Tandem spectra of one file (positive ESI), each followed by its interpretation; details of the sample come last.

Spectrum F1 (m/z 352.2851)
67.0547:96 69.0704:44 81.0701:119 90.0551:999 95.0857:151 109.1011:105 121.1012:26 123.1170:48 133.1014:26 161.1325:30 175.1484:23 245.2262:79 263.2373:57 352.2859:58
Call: FA 18:2 amide of alanine, C21H37NO3, [M+H]+ (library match). Class: N-acyl amide. Retention time: 7.3 min.
Peak formulas, by exact mass: 352.2859: C21H38NO3+ (precursor); 263.2373: C18H31O+ (loss of C3H7NO2); 245.2262: C18H29+; 175.1484: C13H19+; 161.1325: C12H17+; 133.1014: C10H13+; 123.1170: C9H15+; 121.1012: C9H13+; 109.1011: C8H13+; 95.0857: C7H11+; 90.0551: C3H8NO2+; 81.0701: C6H9+; 69.0704: C5H9+; 67.0547: C5H7+

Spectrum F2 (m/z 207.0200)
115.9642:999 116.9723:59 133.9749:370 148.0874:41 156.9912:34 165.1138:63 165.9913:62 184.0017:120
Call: Not annotated. Retention time: 9.6 min.

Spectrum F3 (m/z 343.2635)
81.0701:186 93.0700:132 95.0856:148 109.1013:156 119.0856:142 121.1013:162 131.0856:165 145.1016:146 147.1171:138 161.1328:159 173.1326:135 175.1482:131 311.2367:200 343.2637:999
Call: C23H35O2+ fits the precursor and fragments; [M+H]+ of C23H34O2. Structure not assigned. Retention time: 8.6 min.
Peak formulas, by exact mass: 343.2637: C23H35O2+ (precursor); 311.2367: C22H31O+ (loss of CH4O); 175.1482: C13H19+; 173.1326: C13H17+; 161.1328: C12H17+; 147.1171: C11H15+; 145.1016: C11H13+; 131.0856: C10H11+; 121.1013: C9H13+; 119.0856: C9H11+; 109.1013: C8H13+; 95.0856: C7H11+; 93.0700: C7H9+; 81.0701: C6H9+

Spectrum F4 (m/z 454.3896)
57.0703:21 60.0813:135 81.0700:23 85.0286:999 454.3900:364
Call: The ion is C27H52NO4+. Class: Fatty Acyls. Retention time: 7.3 min.
Peak formulas, by exact mass: 454.3900: C27H52NO4+ (precursor); 85.0286: C4H5O2+; 60.0813: C3H10N+

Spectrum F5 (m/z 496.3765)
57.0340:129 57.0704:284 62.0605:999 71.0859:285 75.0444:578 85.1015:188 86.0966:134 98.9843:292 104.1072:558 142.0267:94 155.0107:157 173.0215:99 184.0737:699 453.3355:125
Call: The ion is C25H55NO6P+. Class: Glycerophospholipids. Retention time: 7.7 min.
Peak formulas, by exact mass: 453.3355: C23H50O6P+ (loss of C2H5N); 184.0737: C5H15NO4P+; 173.0215: C3H10O6P+; 155.0107: C3H8O5P+; 142.0267: C2H9NO4P+; 104.1072: C5H14NO+; 98.9843: H4O4P+; 86.0966: C5H12N+; 85.1015: C6H13+; 75.0444: C3H7O2+; 71.0859: C5H11+; 62.0605: C2H8NO+; 57.0704: C4H9+; 57.0340: C3H5O+

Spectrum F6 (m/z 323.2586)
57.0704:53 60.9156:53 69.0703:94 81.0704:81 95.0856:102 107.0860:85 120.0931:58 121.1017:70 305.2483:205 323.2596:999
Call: The ion is C20H35O3+. Retention time: 8.0 min.
Possible structures for C20H34O3 [M+H]+ (probability): CCCCCc1oc(CCCCCCCCC(=O)O)c(C)c1C (0.17); 9-(5-hexyl-3-methylfuran-2-yl)nonanoic acid, CCCCCCc1cc(C)c(CCCCCCCCC(=O)O)o1 (0.06); CCCc1oc(CCCCCCCCCCC(=O)O)c(C)c1C (0.05); 7-(5-heptyl-3,4-dimethylfuran-2-yl)heptanoic acid, CCCCCCCc1oc(CCCCCCC(=O)O)c(C)c1C (0.04); none of these (0.68)
Peak formulas, by exact mass: 323.2596: C20H35O3+ (precursor); 305.2483: C20H33O2+ (loss of H2O); 121.1017: C9H13+; 120.0931: C9H12+•; 107.0860: C8H11+; 95.0856: C7H11+; 81.0704: C6H9+; 69.0703: C5H9+; 57.0704: C4H9+

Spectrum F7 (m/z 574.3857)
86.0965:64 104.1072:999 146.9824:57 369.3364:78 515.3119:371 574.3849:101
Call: Ion C28H58NNaO7P+, likely [M+Na]+ of C28H58NO7P; structure open. Class: Glycerophospholipids. Retention time: 7.6 min.
Peak formulas, by exact mass: 574.3849: C28H58NNaO7P+ (precursor); 515.3119: C25H49NaO7P+ (loss of C3H9N); 369.3364: C23H45O3+; 146.9824: C2H5NaO4P+; 104.1072: C5H14NO+; 86.0965: C5H12N+

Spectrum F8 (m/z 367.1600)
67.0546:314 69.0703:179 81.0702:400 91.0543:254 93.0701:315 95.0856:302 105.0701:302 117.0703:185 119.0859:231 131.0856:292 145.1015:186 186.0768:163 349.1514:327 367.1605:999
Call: C15H27O10+ fits the precursor and fragments; [M+H]+ of C15H26O10. Structure not assigned. Retention time: 7.8 min.
Peak formulas, by exact mass: 367.1605: C15H27O10+ (precursor); 349.1514: C15H25O9+ (loss of H2O); 145.1015: C11H13+; 131.0856: C10H11+; 119.0859: C9H11+; 117.0703: C9H9+; 105.0701: C8H9+; 95.0856: C7H11+; 93.0701: C7H9+; 91.0543: C7H7+; 81.0702: C6H9+; 69.0703: C5H9+; 67.0546: C5H7+

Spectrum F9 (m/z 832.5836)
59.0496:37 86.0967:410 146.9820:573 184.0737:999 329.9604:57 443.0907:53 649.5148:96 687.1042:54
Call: The ion is C46H84NNaO8P+. Class: Glycerophospholipids. Another ion of the same compound would help confirm this. Retention time: 7.9 min.
Peak formulas, by exact mass: 146.9820: C2H5NaO4P+; 86.0967: C5H12N+

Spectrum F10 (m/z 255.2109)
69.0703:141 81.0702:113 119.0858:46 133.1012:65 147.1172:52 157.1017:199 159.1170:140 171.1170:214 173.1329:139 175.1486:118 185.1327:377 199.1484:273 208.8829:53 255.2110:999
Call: The ion is C19H27+. Retention time: 7.8 min.
Peak formulas, by exact mass: 255.2110: C19H27+ (precursor); 199.1484: C15H19+ (loss of C4H8); 185.1327: C14H17+ (loss of C5H10); 175.1486: C13H19+ (loss of C6H8); 173.1329: C13H17+ (loss of C6H10); 171.1170: C13H15+ (loss of C6H12); 159.1170: C12H15+ (loss of C7H12); 157.1017: C12H13+ (loss of C7H14); 147.1172: C11H15+; 133.1012: C10H13+; 119.0858: C9H11+; 81.0702: C6H9+; 69.0703: C5H9+

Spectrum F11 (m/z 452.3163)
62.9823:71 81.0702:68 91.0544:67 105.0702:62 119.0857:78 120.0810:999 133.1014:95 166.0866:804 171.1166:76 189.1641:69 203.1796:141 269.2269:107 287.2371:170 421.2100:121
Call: Ion C29H42NO3+, likely [M+H]+ of C29H41NO3; structure open. Class: Carboxylic acids and derivatives. Retention time: 7.9 min.
Peak formulas, by exact mass: 287.2371: C20H31O+; 269.2269: C20H29+; 203.1796: C15H23+; 189.1641: C14H21+; 171.1166: C13H15+; 166.0866: C9H12NO2+; 133.1014: C10H13+; 120.0810: C8H10N+; 119.0857: C9H11+; 105.0702: C8H9+; 91.0544: C7H7+; 81.0702: C6H9+

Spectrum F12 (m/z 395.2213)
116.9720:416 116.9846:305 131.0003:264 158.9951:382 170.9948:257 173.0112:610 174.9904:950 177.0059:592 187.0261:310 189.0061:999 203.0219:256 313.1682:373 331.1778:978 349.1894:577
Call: Unassigned. Retention time: 8.2 min.

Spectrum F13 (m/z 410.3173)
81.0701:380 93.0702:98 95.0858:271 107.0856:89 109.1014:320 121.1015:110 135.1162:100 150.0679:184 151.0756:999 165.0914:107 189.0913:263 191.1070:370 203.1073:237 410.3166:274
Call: Level 4: C28H42O2+. Retention time: 9.2 min.
Peak formulas, by exact mass: 410.3166: C28H42O2+ (precursor); 203.1073: C13H15O2+; 191.1070: C12H15O2+; 189.0913: C12H13O2+; 165.0914: C10H13O2+; 151.0756: C9H11O2+; 150.0679: C9H10O2+•; 135.1162: C10H15+; 121.1015: C9H13+; 109.1014: C8H13+; 107.0856: C8H11+; 95.0858: C7H11+; 93.0702: C7H9+; 81.0701: C6H9+

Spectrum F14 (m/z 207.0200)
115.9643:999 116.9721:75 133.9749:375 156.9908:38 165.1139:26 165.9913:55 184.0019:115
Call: Unassigned. Retention time: 8.1 min.

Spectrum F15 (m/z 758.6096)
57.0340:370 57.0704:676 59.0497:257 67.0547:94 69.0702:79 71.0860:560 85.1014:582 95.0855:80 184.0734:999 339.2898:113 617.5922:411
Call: Precursor ion composition C43H85NO7P+; no structure assigned. Retention time: 9.0 min.
Peak formulas, by exact mass: 339.2898: C21H39O3+; 184.0734: C5H15NO4P+; 95.0855: C7H11+; 85.1014: C6H13+; 71.0860: C5H11+; 69.0702: C5H9+; 67.0547: C5H7+; 59.0497: C3H7O+; 57.0704: C4H9+; 57.0340: C3H5O+

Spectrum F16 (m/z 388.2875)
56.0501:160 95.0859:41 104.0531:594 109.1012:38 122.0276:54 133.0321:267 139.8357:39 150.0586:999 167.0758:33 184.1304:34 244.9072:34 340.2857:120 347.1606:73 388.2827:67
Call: [M+H]+, C21H41NO3S, C(CCCCCCCC)CCCCCCC(=O)NC(CCSC)C(=O)O, Met-C16:0 [level 2] Chain isomers are possible. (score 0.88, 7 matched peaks). Retention time: 7.9 min.
Peak formulas, by exact mass: 340.2857: C20H38NO3+ (loss of CH4S); 150.0586: C5H12NO2S+; 133.0321: C5H9O2S+; 109.1012: C8H13+; 104.0531: C4H10NS+; 95.0859: C7H11+; 56.0501: C3H6N+

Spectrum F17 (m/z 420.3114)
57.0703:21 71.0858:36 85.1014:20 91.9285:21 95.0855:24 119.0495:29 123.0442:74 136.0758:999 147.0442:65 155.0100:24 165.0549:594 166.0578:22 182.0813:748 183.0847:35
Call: [M+H]+ of Tyr-C16:0 (C25H41NO4); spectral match. CCCCCCCCCCCCCCCC(=O)NC(Cc1ccc(O)cc1)C(=O)O Chain, branch and double-bond positions are not determined. Class: Organic acids and derivatives / Carboxylic acids and derivatives. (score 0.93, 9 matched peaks). Retention time: 7.4 min.
Peak formulas, by exact mass: 182.0813: C9H12NO3+; 165.0549: C9H9O3+; 147.0442: C9H7O2+; 136.0758: C8H10NO+; 123.0442: C7H7O2+; 119.0495: C8H7O+; 95.0855: C7H11+; 85.1014: C6H13+; 71.0858: C5H11+; 57.0703: C4H9+

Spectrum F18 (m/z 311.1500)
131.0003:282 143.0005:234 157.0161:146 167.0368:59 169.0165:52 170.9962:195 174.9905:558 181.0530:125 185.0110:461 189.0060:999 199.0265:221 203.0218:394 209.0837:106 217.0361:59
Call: Not annotated. Retention time: 7.7 min.

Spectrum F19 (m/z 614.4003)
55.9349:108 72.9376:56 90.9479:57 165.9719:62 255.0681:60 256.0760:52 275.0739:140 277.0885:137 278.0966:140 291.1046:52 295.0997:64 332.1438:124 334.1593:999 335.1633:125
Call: No confident match or formula. Retention time: 7.9 min.

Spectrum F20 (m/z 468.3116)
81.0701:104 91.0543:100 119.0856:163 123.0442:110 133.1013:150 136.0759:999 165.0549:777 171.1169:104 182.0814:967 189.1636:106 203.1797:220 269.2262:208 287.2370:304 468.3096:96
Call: FA 20:4 amide of tyrosine, C29H41NO4, [M+H]+ (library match). (N-acyl amide). Retention time: 7.1 min.
Peak formulas, by exact mass: 468.3096: C29H42NO4+ (precursor); 287.2370: C20H31O+; 269.2262: C20H29+; 203.1797: C15H23+; 189.1636: C14H21+; 182.0814: C9H12NO3+; 171.1169: C13H15+; 165.0549: C9H9O3+; 136.0759: C8H10NO+; 133.1013: C10H13+; 123.0442: C7H7O2+; 119.0856: C9H11+; 91.0543: C7H7+; 81.0701: C6H9+

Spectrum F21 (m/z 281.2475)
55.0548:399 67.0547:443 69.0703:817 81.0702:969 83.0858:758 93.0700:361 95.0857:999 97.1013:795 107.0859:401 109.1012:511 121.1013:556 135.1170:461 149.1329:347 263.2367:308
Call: The ion is C18H33O2+. Class: Fatty Acyls. Retention time: 7.4 min.
Peak formulas, by exact mass: 263.2367: C18H31O+ (loss of H2O); 149.1329: C11H17+; 135.1170: C10H15+; 121.1013: C9H13+; 109.1012: C8H13+; 107.0859: C8H11+; 97.1013: C7H13+; 95.0857: C7H11+; 93.0700: C7H9+; 83.0858: C6H11+; 81.0702: C6H9+; 69.0703: C5H9+; 67.0547: C5H7+; 55.0548: C4H7+

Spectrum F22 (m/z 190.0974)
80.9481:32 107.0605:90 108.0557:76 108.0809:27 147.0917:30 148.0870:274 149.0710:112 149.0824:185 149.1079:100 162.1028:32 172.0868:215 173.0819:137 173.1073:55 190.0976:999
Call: The ion is C10H12N3O+. Retention time: 11.7 min.
Peak formulas, by exact mass: 190.0976: C10H12N3O+ (precursor); 172.0868: C10H10N3+ (loss of H2O); 162.1028: C9H12N3+ (loss of CO); 149.0710: C8H9N2O+ (loss of C2H3N); 148.0870: C8H10N3+ (loss of C2H2O); 147.0917: C9H11N2+ (loss of HNCO); 108.0809: C7H10N+ (loss of C3H2N2O); 108.0557: C5H6N3+ (loss of C5H6O); 107.0605: C6H7N2+ (loss of C4H5NO)

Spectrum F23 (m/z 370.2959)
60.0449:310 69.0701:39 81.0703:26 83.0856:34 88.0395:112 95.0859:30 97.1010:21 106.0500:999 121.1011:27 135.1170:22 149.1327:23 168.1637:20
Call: The ion is C21H40NO4+. Class: Carboxylic acids and derivatives. Retention time: 7.2 min.
Peak formulas, by exact mass: 106.0500: C3H8NO3+; 88.0395: C3H6NO2+; 60.0449: C2H6NO+

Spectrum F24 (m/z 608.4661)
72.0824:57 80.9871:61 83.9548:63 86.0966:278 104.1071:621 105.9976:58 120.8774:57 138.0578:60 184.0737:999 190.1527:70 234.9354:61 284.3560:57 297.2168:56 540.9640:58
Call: Level 3: LPC 24:0 | C32H66NO7P | [M+H]+. Retention time: 7.5 min.
Peak formulas, by exact mass: 184.0737: C5H15NO4P+; 104.1071: C5H14NO+; 86.0966: C5H12N+

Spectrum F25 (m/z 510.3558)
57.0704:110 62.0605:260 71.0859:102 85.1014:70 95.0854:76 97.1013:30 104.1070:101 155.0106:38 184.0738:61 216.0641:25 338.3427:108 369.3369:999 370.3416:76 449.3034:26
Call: The ion is C25H53NO7P+. Class: Glycerophospholipids. Retention time: 7.5 min.
Peak formulas, by exact mass: 369.3369: C23H45O3+; 338.3427: C22H44NO+; 184.0738: C5H15NO4P+; 104.1070: C5H14NO+; 95.0854: C7H11+; 85.1014: C6H13+; 71.0859: C5H11+; 62.0605: C2H8NO+; 57.0704: C4H9+

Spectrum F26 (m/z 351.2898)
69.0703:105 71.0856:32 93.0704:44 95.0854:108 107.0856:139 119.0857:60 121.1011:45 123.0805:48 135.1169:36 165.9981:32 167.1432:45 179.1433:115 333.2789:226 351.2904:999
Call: The ion is C22H39O3+. Retention time: 8.5 min.
Peak formulas, by exact mass: 351.2904: C22H39O3+ (precursor); 333.2789: C22H37O2+ (loss of H2O); 179.1433: C12H19O+; 167.1432: C11H19O+; 135.1169: C10H15+; 123.0805: C8H11O+; 121.1011: C9H13+; 119.0857: C9H11+; 107.0856: C8H11+; 95.0854: C7H11+; 93.0704: C7H9+; 71.0856: C5H11+; 69.0703: C5H9+

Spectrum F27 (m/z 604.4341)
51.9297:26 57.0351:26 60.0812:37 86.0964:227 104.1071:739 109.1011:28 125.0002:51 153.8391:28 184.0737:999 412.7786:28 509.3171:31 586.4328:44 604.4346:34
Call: lysophosphatidylcholine; LPC 24:2; C32H62NO7P; [M+H]+. Retention time: 7.9 min.
Peak formulas, by exact mass: 604.4346: C32H63NO7P+ (precursor); 184.0737: C5H15NO4P+; 125.0002: C2H6O4P+; 104.1071: C5H14NO+; 86.0964: C5H12N+

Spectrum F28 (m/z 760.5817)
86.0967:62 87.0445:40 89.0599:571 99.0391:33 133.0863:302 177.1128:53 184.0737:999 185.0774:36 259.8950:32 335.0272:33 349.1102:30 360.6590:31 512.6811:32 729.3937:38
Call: PC 34:1, C42H82NO8P, [M+H]+; phosphatidylcholine by its class-specific fragments. Sum composition; the individual chains are not resolved. Retention time: 7.6 min.
Peak formulas, by exact mass: 184.0737: C5H15NO4P+; 86.0967: C5H12N+

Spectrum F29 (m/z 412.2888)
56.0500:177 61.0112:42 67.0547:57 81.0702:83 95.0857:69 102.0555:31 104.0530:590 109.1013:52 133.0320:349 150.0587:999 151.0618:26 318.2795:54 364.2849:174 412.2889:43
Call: C23H41NO3S, seen as [M+H]+: FA 18:2 amide of methionine. Belongs to N-acyl amide. Retention time: 7.6 min.
Peak formulas, by exact mass: 412.2889: C23H42NO3S+ (precursor); 364.2849: C22H38NO3+ (loss of CH4S); 318.2795: C21H36NO+ (loss of C2H6O2S); 150.0587: C5H12NO2S+; 133.0320: C5H9O2S+; 109.1013: C8H13+; 104.0530: C4H10NS+; 102.0555: C4H8NO2+; 95.0857: C7H11+; 81.0702: C6H9+; 67.0547: C5H7+; 61.0112: C2H5S+; 56.0500: C3H6N+

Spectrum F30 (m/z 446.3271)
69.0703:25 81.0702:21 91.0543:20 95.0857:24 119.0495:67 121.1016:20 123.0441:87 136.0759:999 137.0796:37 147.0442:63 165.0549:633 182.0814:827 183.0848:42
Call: The ion is C27H44NO4+. Class: Carboxylic acids and derivatives. Retention time: 7.5 min.
Peak formulas, by exact mass: 182.0814: C9H12NO3+; 165.0549: C9H9O3+; 147.0442: C9H7O2+; 136.0759: C8H10NO+; 123.0441: C7H7O2+; 119.0495: C8H7O+

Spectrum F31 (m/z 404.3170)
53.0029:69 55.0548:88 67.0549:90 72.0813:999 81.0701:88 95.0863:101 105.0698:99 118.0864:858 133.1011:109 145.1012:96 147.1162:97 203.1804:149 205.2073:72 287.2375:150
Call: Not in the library, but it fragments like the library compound (CCCCCCCCCCCCCC(=O)NC(CCC)C(=O)O) offset by +76.0313 = +C6H4. So [M+H]+ of C25H41NO3. The scaffold is a hypothesis. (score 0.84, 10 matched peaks). Retention time: 7.7 min.
Peak formulas, by exact mass: 287.2375: C20H31O+; 147.1162: C11H15+; 145.1012: C11H13+; 133.1011: C10H13+; 118.0864: C5H12NO2+; 95.0863: C7H11+; 81.0701: C6H9+; 72.0813: C4H10N+; 67.0549: C5H7+; 55.0548: C4H7+

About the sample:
Source: Mus musculus
MS platform: Q Exactive
Preparation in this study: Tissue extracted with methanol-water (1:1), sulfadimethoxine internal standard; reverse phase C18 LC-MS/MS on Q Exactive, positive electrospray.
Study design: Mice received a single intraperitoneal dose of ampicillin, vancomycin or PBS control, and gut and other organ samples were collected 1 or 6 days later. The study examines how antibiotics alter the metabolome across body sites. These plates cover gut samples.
Material: jejunum
Extract: methanol-water (1:1)
Method: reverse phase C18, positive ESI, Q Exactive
Dataset: ABX 3D Mouse Plates 1-16
